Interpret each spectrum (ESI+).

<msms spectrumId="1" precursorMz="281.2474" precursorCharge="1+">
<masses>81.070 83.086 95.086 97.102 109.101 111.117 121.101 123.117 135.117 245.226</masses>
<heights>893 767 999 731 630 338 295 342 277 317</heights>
<ion>"C6H9+" "C6H11+" "C7H11+" "C7H13+" "C8H13+" "C8H15+" "C9H13+" "C9H15+" "C10H15+" ""</ion>
</msms>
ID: The ion is C18H33O2+. RT = 333 s

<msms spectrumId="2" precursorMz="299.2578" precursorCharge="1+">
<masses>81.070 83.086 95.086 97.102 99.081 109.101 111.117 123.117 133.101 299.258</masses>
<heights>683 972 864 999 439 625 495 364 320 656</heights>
<ion>"C6H9+" "C6H11+" "C7H11+" "C7H13+" "C6H11O+" "C8H13+" "C8H15+" "C9H15+" "C10H13+" "precursor"</ion>
</msms>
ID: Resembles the [M+H]+ spectrum of FA 18:2 (m/z 281.2475); the precursor differs by +H2O. That gives C18H35O3+. Most simply water added: a hydrated form, or a less dehydrated ion of the same compound, position undetermined. The scaffold is a hypothesis. RT = 330 s

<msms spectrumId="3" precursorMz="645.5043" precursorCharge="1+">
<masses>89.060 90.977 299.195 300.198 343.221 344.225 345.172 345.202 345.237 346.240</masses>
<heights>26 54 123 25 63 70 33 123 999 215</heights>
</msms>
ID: No confident match or formula. RT = 329 s

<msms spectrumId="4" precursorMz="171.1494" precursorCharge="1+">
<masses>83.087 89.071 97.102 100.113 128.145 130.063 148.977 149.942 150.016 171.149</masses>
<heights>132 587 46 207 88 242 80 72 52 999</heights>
<ion>"" "C3H9N2O+ (C6H10 lost)" "C7H13+ (C2H6N2O lost)" "C6H14N+ (C3H5NO lost)" "" "" "" "" "" "precursor"</ion>
</msms>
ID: C9H19N2O+; most likely C9H18N2O as [M+H]+. No structure assigned. RT = 305 s.
Possible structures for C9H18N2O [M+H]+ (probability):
1-Cyclohexyl-3-ethylurea, CCNC(=O)NC1CCCCC1 0.13
something else 0.87

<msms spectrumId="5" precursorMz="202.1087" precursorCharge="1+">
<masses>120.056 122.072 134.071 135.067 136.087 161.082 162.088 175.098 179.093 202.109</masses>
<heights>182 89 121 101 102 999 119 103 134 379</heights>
<ion>"C6H6N3+ (C4H6N2 lost)" "C6H8N3+ (C4H4N2 lost)" "C7H8N3+ (C3H4N2 lost)" "C6H7N4+ (C4H5N lost)" "C7H10N3+ (C3H2N2 lost)" "C8H9N4+ (C2H3N lost)" "" "C9H11N4+ (HCN lost)" "" "precursor"</ion>
</msms>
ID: The ion is C10H12N5+. RT = 354 s

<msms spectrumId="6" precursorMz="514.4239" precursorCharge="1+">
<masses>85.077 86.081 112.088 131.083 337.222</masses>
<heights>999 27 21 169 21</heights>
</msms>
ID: No annotation. RT = 352 s

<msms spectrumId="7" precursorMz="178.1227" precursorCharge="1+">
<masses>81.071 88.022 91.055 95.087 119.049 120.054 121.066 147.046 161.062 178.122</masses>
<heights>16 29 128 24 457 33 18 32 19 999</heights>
<ion>"" "" "C7H7+ (C4H9NO lost)" "" "C8H7O+ (C3H9N lost)" "" "" "" "" "precursor"</ion>
</msms>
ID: The ion is C11H16NO+. RT = 303 s

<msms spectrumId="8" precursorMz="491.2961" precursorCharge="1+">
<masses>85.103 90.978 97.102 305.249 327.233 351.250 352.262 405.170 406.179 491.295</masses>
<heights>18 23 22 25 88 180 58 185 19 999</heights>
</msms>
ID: No confident match or formula. RT = 339 s

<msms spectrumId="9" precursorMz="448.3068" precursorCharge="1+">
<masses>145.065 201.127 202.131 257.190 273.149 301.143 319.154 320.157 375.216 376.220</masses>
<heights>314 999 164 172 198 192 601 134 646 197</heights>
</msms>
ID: No annotation. RT = 338 s

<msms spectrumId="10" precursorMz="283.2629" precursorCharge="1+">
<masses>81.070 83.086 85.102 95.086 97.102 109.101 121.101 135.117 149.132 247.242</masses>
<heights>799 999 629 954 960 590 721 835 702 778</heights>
<ion>"C6H9+" "C6H11+" "C6H13+" "C7H11+" "C7H13+" "C8H13+" "C9H13+" "C10H15+" "C11H17+" "C18H31+ (2 H2O lost)"</ion>
</msms>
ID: The ion is C18H35O2+. RT = 332 s

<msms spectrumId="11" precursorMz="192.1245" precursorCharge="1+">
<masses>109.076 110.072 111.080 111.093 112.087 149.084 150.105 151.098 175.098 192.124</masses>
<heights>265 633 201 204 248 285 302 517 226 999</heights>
<ion>"C6H9N2+ (C3H5N3 lost)" "C5H8N3+ (C4H6N2 lost)" "" "" "C5H10N3+ (C4H4N2 lost)" "" "" "C7H11N4+ (C2H3N lost)" "C9H11N4+ (NH3 lost)" "precursor"</ion>
</msms>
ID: The ion is C9H14N5+. RT = 351 s

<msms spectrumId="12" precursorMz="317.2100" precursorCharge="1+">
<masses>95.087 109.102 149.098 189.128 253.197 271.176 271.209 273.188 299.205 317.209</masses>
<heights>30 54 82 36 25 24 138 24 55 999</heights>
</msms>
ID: Unassigned. RT = 312 s

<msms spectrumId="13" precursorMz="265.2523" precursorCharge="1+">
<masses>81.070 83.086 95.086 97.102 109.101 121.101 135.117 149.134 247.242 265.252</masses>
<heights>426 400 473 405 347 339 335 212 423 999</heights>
<ion>"C6H9+" "C6H11+" "C7H11+" "C7H13+" "C8H13+" "C9H13+" "C10H15+" "" "C18H31+ (H2O lost)" "precursor"</ion>
</msms>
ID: The ion is C18H33O+. RT = 331 s

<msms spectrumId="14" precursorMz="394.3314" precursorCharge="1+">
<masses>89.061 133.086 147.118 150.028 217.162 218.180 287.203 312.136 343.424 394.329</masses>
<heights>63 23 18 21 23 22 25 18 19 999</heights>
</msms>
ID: No annotation. RT = 317 s

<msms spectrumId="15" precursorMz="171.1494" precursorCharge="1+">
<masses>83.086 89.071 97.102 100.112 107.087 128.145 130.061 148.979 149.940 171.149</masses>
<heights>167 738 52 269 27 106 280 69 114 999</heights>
<ion>"C6H11+ (C3H8N2O lost)" "C3H9N2O+ (C6H10 lost)" "" "C6H14N+ (C3H5NO lost)" "" "" "" "" "" "precursor"</ion>
</msms>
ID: C9H19N2O+; most likely C9H18N2O as [M+H]+. No structure assigned. RT = 311 s.
Possible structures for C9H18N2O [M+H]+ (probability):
1-Cyclohexyl-3-ethylurea, CCNC(=O)NC1CCCCC1 0.13
something else 0.87

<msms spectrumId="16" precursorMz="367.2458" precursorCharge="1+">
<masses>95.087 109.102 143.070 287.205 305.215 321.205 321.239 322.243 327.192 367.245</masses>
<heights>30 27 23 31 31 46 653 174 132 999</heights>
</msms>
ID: No confident match or formula. RT = 308 s

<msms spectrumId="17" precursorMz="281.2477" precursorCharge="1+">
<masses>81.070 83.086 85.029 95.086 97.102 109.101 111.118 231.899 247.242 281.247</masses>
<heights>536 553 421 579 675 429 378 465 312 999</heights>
<ion>"C6H9+" "C6H11+" "C4H5O2+" "C7H11+" "C7H13+" "C8H13+" "" "" "" "precursor"</ion>
</msms>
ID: The ion is C18H33O2+. RT = 346 s

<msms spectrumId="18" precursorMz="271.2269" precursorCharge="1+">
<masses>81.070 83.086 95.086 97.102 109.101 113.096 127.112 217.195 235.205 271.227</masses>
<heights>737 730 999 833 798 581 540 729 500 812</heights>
<ion>"C6H9+" "C6H11+" "C7H11+" "C7H13+" "C8H13+" "C7H13O+" "C8H15O+" "C16H25+ (3 H2O lost)" "C16H27O+ (2 H2O lost)" "precursor"</ion>
</msms>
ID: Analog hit: 12-Hydroxy lauric acid | O=C(O)CCCCCCCCCCCO | [M+H]+ | delta +54.0470 | +C4H6. That gives C16H30O3 ([M+H]+). Treat the relationship as a lead only. RT = 318 s

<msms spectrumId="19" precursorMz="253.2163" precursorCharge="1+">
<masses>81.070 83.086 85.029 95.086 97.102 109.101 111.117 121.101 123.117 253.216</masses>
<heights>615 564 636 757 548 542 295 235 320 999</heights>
<ion>"C6H9+" "C6H11+" "C4H5O2+" "C7H11+" "C7H13+" "C8H13+" "C8H15+" "C9H13+" "C9H15+" "precursor"</ion>
</msms>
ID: The ion is C16H29O2+. RT = 335 s

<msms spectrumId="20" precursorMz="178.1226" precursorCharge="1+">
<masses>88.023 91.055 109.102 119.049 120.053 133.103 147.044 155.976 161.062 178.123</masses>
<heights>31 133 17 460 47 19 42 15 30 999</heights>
<ion>"" "C7H7+ (C4H9NO lost)" "" "C8H7O+ (C3H9N lost)" "" "" "" "" "" "precursor"</ion>
</msms>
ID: The ion is C11H16NO+. RT = 309 s

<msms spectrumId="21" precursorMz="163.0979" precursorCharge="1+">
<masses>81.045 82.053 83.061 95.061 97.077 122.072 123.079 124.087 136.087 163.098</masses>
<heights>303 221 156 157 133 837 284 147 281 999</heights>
<ion>"C4H5N2+ (C4H6N2 lost)" "" "C4H7N2+ (C4H4N2 lost)" "C5H7N2+ (C3H4N2 lost)" "C5H9N2+ (C3H2N2 lost)" "C6H8N3+ (C2H3N lost)" "C6H9N3+•" "C6H10N3+ (C2HN lost)" "C7H10N3+ (HCN lost)" "precursor"</ion>
</msms>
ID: The ion is C8H11N4+. RT = 350 s

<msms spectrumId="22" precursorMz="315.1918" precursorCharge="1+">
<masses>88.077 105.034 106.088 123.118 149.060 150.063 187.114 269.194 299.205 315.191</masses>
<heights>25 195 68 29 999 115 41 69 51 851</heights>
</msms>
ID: No annotation. RT = 316 s

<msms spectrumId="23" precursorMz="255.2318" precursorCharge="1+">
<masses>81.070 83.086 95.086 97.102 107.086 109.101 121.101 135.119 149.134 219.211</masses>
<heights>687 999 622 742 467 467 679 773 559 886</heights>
<ion>"C6H9+" "C6H11+" "C7H11+" "C7H13+" "C8H11+" "C8H13+" "C9H13+" "" "" "C16H27+ (2 H2O lost)"</ion>
</msms>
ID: The ion is C16H31O2+. RT = 314 s

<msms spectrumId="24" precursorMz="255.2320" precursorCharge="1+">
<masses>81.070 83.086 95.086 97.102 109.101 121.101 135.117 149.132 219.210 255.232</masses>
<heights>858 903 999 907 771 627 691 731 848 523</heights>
<ion>"C6H9+" "C6H11+" "C7H11+" "C7H13+" "C8H13+" "C9H13+" "C10H15+" "" "C16H27+ (2 H2O lost)" "precursor"</ion>
</msms>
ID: The ion is C16H31O2+. RT = 330 s

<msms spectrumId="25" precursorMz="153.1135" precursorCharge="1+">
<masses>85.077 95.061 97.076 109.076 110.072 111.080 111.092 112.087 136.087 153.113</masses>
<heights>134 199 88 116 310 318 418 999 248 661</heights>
<ion>"C4H9N2+ (C3H4N2 lost)" "C5H7N2+ (C2H6N2 lost)" "C5H9N2+ (C2H4N2 lost)" "C6H9N2+ (CH4N2 lost)" "C5H8N3+ (C2H5N lost)" "" "C6H11N2+ (CH2N2 lost)" "C5H10N3+ (C2H3N lost)" "C7H10N3+ (NH3 lost)" "precursor"</ion>
</msms>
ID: The ion is C7H13N4+. RT = 348 s

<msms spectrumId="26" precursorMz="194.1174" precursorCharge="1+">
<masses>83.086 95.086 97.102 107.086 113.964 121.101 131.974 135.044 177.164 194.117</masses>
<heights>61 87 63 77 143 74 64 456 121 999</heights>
<ion>"C6H11+" "C7H11+ (C4H5NO2 lost)" "C7H13+ (C4H3NO2 lost)" "C8H11+ (C3H5NO2 lost)" "" "C9H13+ (C2H3NO2 lost)" "" "C8H7O2+ (C3H9N lost)" "" "precursor"</ion>
</msms>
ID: The ion is C11H16NO2+. RT = 320 s.
Possible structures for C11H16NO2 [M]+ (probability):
(4-carboxyphenyl)methyl-trimethylazanium, C[N+](C)(C)Cc1ccc(C(=O)O)cc1 0.12
something else 0.88

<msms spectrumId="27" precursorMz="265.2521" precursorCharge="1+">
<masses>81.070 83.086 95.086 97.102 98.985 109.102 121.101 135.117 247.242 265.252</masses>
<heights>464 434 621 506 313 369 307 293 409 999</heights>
<ion>"C6H9+" "C6H11+" "C7H11+" "C7H13+" "" "C8H13+" "C9H13+" "C10H15+" "C18H31+ (H2O lost)" "precursor"</ion>
</msms>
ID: The ion is C18H33O+. RT = 338 s

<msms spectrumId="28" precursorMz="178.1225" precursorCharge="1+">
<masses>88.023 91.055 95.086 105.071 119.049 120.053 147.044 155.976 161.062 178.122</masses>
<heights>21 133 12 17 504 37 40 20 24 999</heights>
<ion>"" "C7H7+ (C4H9NO lost)" "" "" "C8H7O+ (C3H9N lost)" "" "" "" "" "precursor"</ion>
</msms>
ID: The ion is C11H16NO+. RT = 315 s

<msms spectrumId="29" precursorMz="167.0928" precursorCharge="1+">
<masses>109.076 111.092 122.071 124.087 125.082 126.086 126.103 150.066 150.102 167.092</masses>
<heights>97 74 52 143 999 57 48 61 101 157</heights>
<ion>"C6H9N2+ (CH2N2O lost)" "C6H11N2+ (CN2O lost)" "C6H8N3+ (CH3NO lost)" "C6H10N3+ (HNCO lost)" "C5H9N4+ (C2H2O lost)" "" "" "C7H8N3O+ (NH3 lost)" "" "precursor"</ion>
</msms>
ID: The ion is C7H11N4O+. RT = 350 s

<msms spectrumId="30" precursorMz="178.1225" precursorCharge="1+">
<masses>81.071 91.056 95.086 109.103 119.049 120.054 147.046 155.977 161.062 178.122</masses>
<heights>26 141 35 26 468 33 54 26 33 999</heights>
<ion>"" "" "C7H11+ (C4H5NO lost)" "" "C8H7O+ (C3H9N lost)" "" "" "" "" "precursor"</ion>
</msms>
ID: The ion is C11H16NO+. RT = 322 s

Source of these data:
Mass spectrometer: Q Exactive
Study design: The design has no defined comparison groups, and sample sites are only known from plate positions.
Method: Q Exactive, data-dependent MS/MS
Run type: blank
Data set: Wide MS Course Human Habitat Group 1
